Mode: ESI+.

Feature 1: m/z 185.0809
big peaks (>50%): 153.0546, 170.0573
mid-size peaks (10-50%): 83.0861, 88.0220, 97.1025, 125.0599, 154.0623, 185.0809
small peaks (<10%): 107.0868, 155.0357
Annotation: C9H13O4+; most likely C9H12O4 as [M+H]+. No structure assigned. (p = 0.99). Retention time: 2 s.
Fragment ions: 83.0861 C6H11+ | 97.1025 C7H13+ | 107.0868 C8H11+ | 125.0599 C7H9O2+ | 153.0546 C8H9O3+ | 154.0623 C8H10O3+• | 170.0573 C8H10O4+• | 185.0809 precursor

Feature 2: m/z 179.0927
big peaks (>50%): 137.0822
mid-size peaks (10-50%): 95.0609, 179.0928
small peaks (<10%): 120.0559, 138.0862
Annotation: Composition C8H11N4O+; not identified further. (p = 1.00). Retention time: 3 s.
Fragment ions: 95.0609 C5H7N2+ | 120.0559 C6H6N3+ | 137.0822 C6H9N4+ | 179.0928 precursor

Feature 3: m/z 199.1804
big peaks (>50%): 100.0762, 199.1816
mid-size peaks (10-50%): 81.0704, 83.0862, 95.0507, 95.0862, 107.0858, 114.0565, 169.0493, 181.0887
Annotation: Composition C11H23N2O+; not identified further. Another ion of the same compound would help confirm this. (p = 0.93). Retention time: 3 s.
Fragment ions: 81.0704 C6H9+ | 83.0862 C6H11+ | 95.0862 C7H11+ | 100.0762 C5H10NO+ | 107.0858 C8H11+ | 199.1816 precursor

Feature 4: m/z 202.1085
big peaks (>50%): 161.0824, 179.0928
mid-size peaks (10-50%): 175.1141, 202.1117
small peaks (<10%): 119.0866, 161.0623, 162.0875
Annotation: Composition C10H12N5+; not identified further. (p = 0.99). Retention time: 5 s.
Fragment ions: 161.0824 C8H9N4+ | 202.1117 precursor

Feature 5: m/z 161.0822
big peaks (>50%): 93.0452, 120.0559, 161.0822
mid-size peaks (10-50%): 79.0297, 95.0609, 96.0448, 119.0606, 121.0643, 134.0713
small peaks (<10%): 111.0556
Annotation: Composition C8H9N4+; not identified further. (p = 0.97). Retention time: 8 s.
Fragment ions: 79.0297 C4H3N2+ | 93.0452 C5H5N2+ | 95.0609 C5H7N2+ | 119.0606 C7H7N2+ | 120.0559 C6H6N3+ | 121.0643 C6H7N3+• | 134.0713 C7H8N3+ | 161.0822 precursor

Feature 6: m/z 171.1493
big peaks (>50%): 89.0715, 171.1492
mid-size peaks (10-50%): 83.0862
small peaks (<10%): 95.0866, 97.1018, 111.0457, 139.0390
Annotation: C9H19N2O+; most likely C9H18N2O as [M+H]+. No structure assigned. (p = 0.90). Retention time: 9 s.
Candidates for C9H18N2O [M+H]+, with the chance of each: 25% 3-Cyclohexyl-1,1-dimethylurea, CN(C)C(=O)NC1CCCCC1 | 5% 1-Cyclohexyl-3-ethylurea, CCNC(=O)NC1CCCCC1 | 70% other
Fragment ions: 83.0862 C6H11+ | 89.0715 C3H9N2O+ | 95.0866 C7H11+ | 97.1018 C7H13+ | 171.1492 precursor

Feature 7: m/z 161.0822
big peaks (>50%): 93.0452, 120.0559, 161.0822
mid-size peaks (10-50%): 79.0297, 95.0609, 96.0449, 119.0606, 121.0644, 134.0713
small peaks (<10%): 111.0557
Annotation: Composition C8H9N4+; not identified further. (p = 0.97). Retention time: 29 s.
Fragment ions: 79.0297 C4H3N2+ | 93.0452 C5H5N2+ | 95.0609 C5H7N2+ | 119.0606 C7H7N2+ | 120.0559 C6H6N3+ | 121.0644 C6H7N3+• | 134.0713 C7H8N3+ | 161.0822 precursor

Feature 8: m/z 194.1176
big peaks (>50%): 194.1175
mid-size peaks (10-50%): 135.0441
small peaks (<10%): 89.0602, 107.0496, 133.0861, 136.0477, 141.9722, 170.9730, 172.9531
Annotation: Composition C11H16NO2+; not identified further. (p = 0.99). Retention time: 73 s.
Fragment ions: 107.0496 C7H7O+ | 135.0441 C8H7O2+ | 194.1175 precursor

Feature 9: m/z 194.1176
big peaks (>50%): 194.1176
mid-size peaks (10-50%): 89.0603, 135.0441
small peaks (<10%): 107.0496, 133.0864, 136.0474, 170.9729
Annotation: Composition C11H16NO2+; not identified further. (p = 0.99). Retention time: 104 s.
Fragment ions: 107.0496 C7H7O+ | 135.0441 C8H7O2+ | 194.1176 precursor

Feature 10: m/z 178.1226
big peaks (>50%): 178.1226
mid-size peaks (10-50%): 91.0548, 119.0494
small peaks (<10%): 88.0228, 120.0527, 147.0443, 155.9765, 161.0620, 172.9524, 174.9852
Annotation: Composition C11H16NO+; not identified further. (p = 1.00). Retention time: 112 s.
Fragment ions: 91.0548 C7H7+ | 119.0494 C8H7O+ | 178.1226 precursor

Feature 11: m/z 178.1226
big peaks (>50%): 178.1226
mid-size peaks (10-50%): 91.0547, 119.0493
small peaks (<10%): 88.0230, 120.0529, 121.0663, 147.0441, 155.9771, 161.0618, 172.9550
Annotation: Composition C11H16NO+; not identified further. (p = 1.00). Retention time: 144 s.
Fragment ions: 91.0547 C7H7+ | 119.0493 C8H7O+ | 178.1226 precursor

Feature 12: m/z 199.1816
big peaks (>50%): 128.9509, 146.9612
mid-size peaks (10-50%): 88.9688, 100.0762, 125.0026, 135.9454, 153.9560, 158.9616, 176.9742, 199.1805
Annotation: No annotation. Retention time: 164 s.

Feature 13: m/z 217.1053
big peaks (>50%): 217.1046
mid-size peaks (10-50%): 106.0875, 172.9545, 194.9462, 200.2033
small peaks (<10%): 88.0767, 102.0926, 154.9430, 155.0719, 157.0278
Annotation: No confident match or formula. Retention time: 169 s.

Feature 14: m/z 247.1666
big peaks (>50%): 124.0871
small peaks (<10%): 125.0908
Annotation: Composition C12H19N6+; not identified further. (p = 0.97). Retention time: 227 s.
Fragment ions: 124.0871 C6H10N3+

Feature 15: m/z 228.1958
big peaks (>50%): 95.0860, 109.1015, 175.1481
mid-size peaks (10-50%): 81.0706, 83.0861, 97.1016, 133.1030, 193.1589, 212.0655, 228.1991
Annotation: Composition C13H26NO2+; not identified further. Likely class: Fatty Acyls. (p = 1.00). Retention time: 247 s.
Fragment ions: 81.0706 C6H9+ | 83.0861 C6H11+ | 95.0860 C7H11+ | 97.1016 C7H13+ | 109.1015 C8H13+ | 175.1481 C13H19+ | 193.1589 C13H21O+ | 228.1991 precursor

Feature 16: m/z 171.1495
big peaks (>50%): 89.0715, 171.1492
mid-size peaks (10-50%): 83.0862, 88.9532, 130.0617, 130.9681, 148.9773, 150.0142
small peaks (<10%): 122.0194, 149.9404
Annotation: C9H19N2O+; most likely C9H18N2O as [M+H]+. No structure assigned. (p = 0.92). Retention time: 267 s.
Candidates for C9H18N2O [M+H]+, with the chance of each: 13% 1-Cyclohexyl-3-ethylurea, CCNC(=O)NC1CCCCC1 | 87% other
Fragment ions: 83.0862 C6H11+ | 89.0715 C3H9N2O+ | 171.1492 precursor

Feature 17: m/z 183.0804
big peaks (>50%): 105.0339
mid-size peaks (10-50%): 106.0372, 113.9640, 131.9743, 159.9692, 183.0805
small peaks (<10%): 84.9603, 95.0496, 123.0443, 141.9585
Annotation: [M+H]+ of C13H10O: Benzophenone, O=C(c1ccccc1)c1ccccc1. Likely class: Benzene and substituted derivatives. (p = 0.95). Retention time: 298 s.
Candidates for C13H10O [M+H]+, with the chance of each: 95% Benzophenone, O=C(c1ccccc1)c1ccccc1 | 5% other
Fragment ions: 95.0496 C6H7O+ | 105.0339 C7H5O+ benzoyl | 183.0805 precursor

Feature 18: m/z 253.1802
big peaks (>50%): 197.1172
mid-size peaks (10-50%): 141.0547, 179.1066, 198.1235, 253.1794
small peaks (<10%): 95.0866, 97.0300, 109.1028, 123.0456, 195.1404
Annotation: C15H25O3+; most likely C15H24O3 as [M+H]+. No structure assigned. (p = 0.92). Retention time: 302 s.
Fragment ions: 95.0866 C7H11+ | 141.0547 C7H9O3+ | 179.1066 C11H15O2+ | 197.1172 C11H17O3+ | 253.1794 precursor

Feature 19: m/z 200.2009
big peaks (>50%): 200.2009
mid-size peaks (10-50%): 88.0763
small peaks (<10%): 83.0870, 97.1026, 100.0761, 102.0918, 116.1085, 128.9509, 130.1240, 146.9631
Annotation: C12H26NO+; most likely C12H25NO as [M+H]+. No structure assigned. (p = 0.99). Retention time: 306 s.
Candidates for C12H25NO [M+H]+, with the chance of each: 30% N,N-Dimethyldecanamide, CCCCCCCCCC(=O)N(C)C | 10% Dodecanamide, CCCCCCCCCCCC(N)=O | 60% other
Fragment ions: 88.0763 C4H10NO+ | 100.0761 C5H10NO+ | 102.0918 C5H12NO+ | 130.1240 C7H16NO+ | 200.2009 precursor

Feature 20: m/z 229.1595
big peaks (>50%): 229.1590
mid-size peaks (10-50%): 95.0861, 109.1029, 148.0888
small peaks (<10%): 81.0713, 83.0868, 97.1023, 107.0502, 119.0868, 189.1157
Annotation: Composition C16H21O+; not identified further. Possibly formed in the source. (p = 0.96). Retention time: 311 s.
Fragment ions: 83.0868 C6H11+ | 95.0861 C7H11+ | 97.1023 C7H13+ | 107.0502 C7H7O+ | 119.0868 C9H11+ | 148.0888 C10H12O+• | 229.1590 precursor

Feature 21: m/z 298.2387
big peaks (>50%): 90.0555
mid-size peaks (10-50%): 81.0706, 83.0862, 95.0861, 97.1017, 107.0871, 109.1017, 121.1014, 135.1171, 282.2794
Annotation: FA 14:1 amide of alanine, C17H31NO3, [M+H]+ (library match). The chain is known only by its carbons and double bonds. Retention time: 315 s.
Fragment ions: 81.0706 C6H9+ | 83.0862 C6H11+ | 90.0555 C3H8NO2+ | 95.0861 C7H11+ | 97.1017 C7H13+ | 109.1017 C8H13+ | 121.1014 C9H13+ | 135.1171 C10H15+

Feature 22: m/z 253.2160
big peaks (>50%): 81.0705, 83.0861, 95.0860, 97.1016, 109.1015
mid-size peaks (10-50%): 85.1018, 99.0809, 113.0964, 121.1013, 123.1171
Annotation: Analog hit: FA 20:2 | [M+H]+ | delta -56.0626 | -C4H8. (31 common, 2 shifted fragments) Likely C16H28O2, observed as [M+H]+. Most simply C4H8 fewer (shorter chain), position undetermined. The link is tentative. Retention time: 317 s.
Fragment ions: 81.0705 C6H9+ | 83.0861 C6H11+ | 85.1018 C6H13+ | 95.0860 C7H11+ | 97.1016 C7H13+ | 99.0809 C6H11O+ | 109.1015 C8H13+ | 121.1013 C9H13+ | 123.1171 C9H15+

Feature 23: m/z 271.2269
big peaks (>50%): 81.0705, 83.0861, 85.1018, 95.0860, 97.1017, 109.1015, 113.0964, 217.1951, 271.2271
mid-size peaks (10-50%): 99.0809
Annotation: C16H31O3+; most likely C16H30O3 as [M+H]+. No structure assigned. (p = 0.92). Retention time: 318 s.
Fragment ions: 81.0705 C6H9+ | 83.0861 C6H11+ | 85.1018 C6H13+ | 95.0860 C7H11+ | 97.1017 C7H13+ | 99.0809 C6H11O+ | 109.1015 C8H13+ | 113.0964 C7H13O+ | 217.1951 C16H25+ | 271.2271 precursor

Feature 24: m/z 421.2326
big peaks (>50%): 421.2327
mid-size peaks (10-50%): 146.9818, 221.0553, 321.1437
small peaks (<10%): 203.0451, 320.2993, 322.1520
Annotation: C18H39NaO7P+; most likely C18H39O7P as [M+Na]+. No structure assigned. (p = 0.99). Retention time: 320 s.
Candidates for C18H39O7P [M+Na]+, with the chance of each: 17% Tri(butoxyethyl)phosphate, CCCCOCCOP(=O)(OCCOCCCC)OCCOCCCC | 83% other
Fragment ions: 146.9818 C2H5NaO4P+ | 203.0451 C6H13NaO4P+ | 221.0553 C6H15NaO5P+ | 421.2327 precursor

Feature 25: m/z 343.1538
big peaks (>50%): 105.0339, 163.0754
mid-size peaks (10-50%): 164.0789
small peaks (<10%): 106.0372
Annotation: Composition C20H23O5+; not identified further. (p = 1.00). Retention time: 321 s.
Fragment ions: 105.0339 C7H5O+ | 163.0754 C10H11O2+

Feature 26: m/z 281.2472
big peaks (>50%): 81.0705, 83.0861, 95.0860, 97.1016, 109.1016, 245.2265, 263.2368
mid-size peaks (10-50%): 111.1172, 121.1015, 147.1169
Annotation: Composition C18H33O2+; not identified further. (p = 1.00). Retention time: 321 s.
Fragment ions: 81.0705 C6H9+ | 83.0861 C6H11+ | 95.0860 C7H11+ | 97.1016 C7H13+ | 109.1016 C8H13+ | 111.1172 C8H15+ | 121.1015 C9H13+ | 147.1169 C11H15+ | 245.2265 C18H29+

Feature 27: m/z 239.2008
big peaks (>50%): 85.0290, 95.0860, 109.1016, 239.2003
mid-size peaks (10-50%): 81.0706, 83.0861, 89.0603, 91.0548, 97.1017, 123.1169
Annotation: Composition C15H27O2+; not identified further. (p = 0.99). Retention time: 325 s.
Fragment ions: 81.0706 C6H9+ | 83.0861 C6H11+ | 85.0290 C4H5O2+ | 91.0548 C7H7+ | 95.0860 C7H11+ | 97.1017 C7H13+ | 109.1016 C8H13+ | 123.1169 C9H15+ | 239.2003 precursor

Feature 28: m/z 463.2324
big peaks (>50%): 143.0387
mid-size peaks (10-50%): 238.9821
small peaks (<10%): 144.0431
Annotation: No annotation. Retention time: 326 s.

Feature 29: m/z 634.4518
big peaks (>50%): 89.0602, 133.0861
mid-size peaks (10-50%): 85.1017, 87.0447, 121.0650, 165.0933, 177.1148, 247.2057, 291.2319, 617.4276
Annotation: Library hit: Nonoxynol-9; C33H60O10; [M+NH4]+; CCCCCCCCCc1ccc(OCCOCCOCCOCCOCCOCCOCCOCCOCCO)cc1. Retention time: 326 s.
Fragment ions: 85.1017 C6H13+ (*CCCCCC) | 87.0447 C4H7O2+ | 89.0602 C4H9O2+ (*CCOCCO) | 121.0650 C8H9O+ | 133.0861 C6H13O3+ (*CCOCCOCCO) | 177.1148 C11H15NO+• | 247.2057 C17H27O+ (*CCOc1ccc(CCCCCCCCC)cc1) | 291.2319 C19H31O2+ (*CCOCCOc1ccc(CCCCCCCCC)cc1) | 617.4276 C33H61O10+

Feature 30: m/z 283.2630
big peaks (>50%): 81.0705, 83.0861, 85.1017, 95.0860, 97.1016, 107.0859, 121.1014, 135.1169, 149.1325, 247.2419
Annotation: Composition C18H35O2+; not identified further. (p = 1.00). Retention time: 327 s.
Fragment ions: 81.0705 C6H9+ | 83.0861 C6H11+ | 85.1017 C6H13+ | 95.0860 C7H11+ | 97.1016 C7H13+ | 107.0859 C8H11+ | 121.1014 C9H13+ | 135.1169 C10H15+ | 149.1325 C11H17+

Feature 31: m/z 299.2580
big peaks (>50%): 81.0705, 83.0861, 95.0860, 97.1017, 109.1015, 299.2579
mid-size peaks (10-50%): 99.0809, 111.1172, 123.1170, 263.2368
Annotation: Composition C18H35O3+; not identified further. (p = 1.00). Retention time: 330 s.
Fragment ions: 81.0705 C6H9+ | 83.0861 C6H11+ | 95.0860 C7H11+ | 97.1017 C7H13+ | 99.0809 C6H11O+ | 109.1015 C8H13+ | 111.1172 C8H15+ | 123.1170 C9H15+ | 299.2579 precursor

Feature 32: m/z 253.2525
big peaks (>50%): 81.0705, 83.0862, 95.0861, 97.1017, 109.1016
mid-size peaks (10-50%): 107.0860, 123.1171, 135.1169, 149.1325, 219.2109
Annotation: Composition C17H33O+; not identified further. (p = 1.00). Retention time: 330 s.
Fragment ions: 81.0705 C6H9+ | 83.0862 C6H11+ | 95.0861 C7H11+ | 97.1017 C7H13+ | 107.0860 C8H11+ | 109.1016 C8H13+ | 123.1171 C9H15+ | 135.1169 C10H15+ | 219.2109 C16H27+

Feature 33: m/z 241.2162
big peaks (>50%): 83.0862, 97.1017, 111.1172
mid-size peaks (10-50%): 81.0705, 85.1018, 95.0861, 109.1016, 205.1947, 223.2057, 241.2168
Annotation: C15H29O2+; most likely C15H28O2 as [M+H]+. No structure assigned. (p = 0.97). Retention time: 331 s.
Fragment ions: 81.0705 C6H9+ | 83.0862 C6H11+ | 85.1018 C6H13+ | 95.0861 C7H11+ | 97.1017 C7H13+ | 109.1016 C8H13+ | 111.1172 C8H15+ | 223.2057 C15H27O+ | 241.2168 precursor

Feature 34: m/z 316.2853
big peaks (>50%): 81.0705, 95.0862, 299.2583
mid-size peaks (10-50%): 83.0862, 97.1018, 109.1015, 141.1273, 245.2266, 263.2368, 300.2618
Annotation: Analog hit: Heptadecanoyl Ethanolamide | CCCCCCCCCCCCCCCCC(=O)NCCO | [M+H]+ | delta +1.9793 | +O -CH2. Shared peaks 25, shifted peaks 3. That gives C18H37NO3 ([M+H]+). Treat the relationship as a lead only. Retention time: 332 s.
Fragment ions: 81.0705 C6H9+ | 83.0862 C6H11+ | 95.0862 C7H11+ | 97.1018 C7H13+ | 109.1015 C8H13+ | 245.2266 C18H29+ | 299.2583 C18H35O3+

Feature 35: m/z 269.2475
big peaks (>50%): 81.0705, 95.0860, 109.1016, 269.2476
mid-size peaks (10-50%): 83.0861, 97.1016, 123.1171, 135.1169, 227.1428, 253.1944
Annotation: Composition C17H33O2+; not identified further. (p = 0.99). Retention time: 334 s.
Fragment ions: 81.0705 C6H9+ | 83.0861 C6H11+ | 95.0860 C7H11+ | 97.1016 C7H13+ | 109.1016 C8H13+ | 123.1171 C9H15+ | 135.1169 C10H15+ | 269.2476 precursor

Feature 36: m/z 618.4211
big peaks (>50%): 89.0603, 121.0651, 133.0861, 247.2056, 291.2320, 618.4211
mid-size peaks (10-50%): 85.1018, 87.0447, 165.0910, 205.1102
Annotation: Composition C32H60NO10+; not identified further. (p = 0.98). Retention time: 335 s.
Fragment ions: 85.1018 C6H13+ | 87.0447 C4H7O2+ | 89.0603 C4H9O2+ | 121.0651 C8H9O+ | 133.0861 C6H13O3+ | 165.0910 C10H13O2+ | 205.1102 C12H15NO2+• | 247.2056 C17H27O+ | 291.2320 C19H31O2+ | 618.4211 precursor

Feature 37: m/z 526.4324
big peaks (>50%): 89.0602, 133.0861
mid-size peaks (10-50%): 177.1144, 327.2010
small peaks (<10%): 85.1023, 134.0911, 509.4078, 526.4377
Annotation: C27H60NO8+; most likely C27H56O8 as [M+NH4]+. No structure assigned. (p = 0.98). Retention time: 337 s.
Candidates for C27H56O8 [M+NH4]+, with the chance of each: 19% CCCCCCCCCCCCCOCCOCCOCCOCCOCCOCCOCCO | 10% CCCCCCCCCCCC(C)OCCOCCOCCOCCOCCOCCOCCO (in silico) | 71% other
Fragment ions: 85.1023 C6H13+ | 509.4078 C27H57O8+ | 526.4377 precursor

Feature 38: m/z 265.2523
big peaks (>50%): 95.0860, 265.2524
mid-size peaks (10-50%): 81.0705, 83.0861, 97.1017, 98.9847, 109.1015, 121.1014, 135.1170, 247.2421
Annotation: Composition C18H33O+; not identified further. (p = 1.00). Retention time: 339 s.
Fragment ions: 81.0705 C6H9+ | 83.0861 C6H11+ | 95.0860 C7H11+ | 97.1017 C7H13+ | 109.1015 C8H13+ | 121.1014 C9H13+ | 135.1170 C10H15+ | 247.2421 C18H31+ | 265.2524 precursor

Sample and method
MS platform: Orbitrap (Q-Exactive)
Study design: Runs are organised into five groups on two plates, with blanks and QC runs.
Sample metadata: run type: blank
Accession: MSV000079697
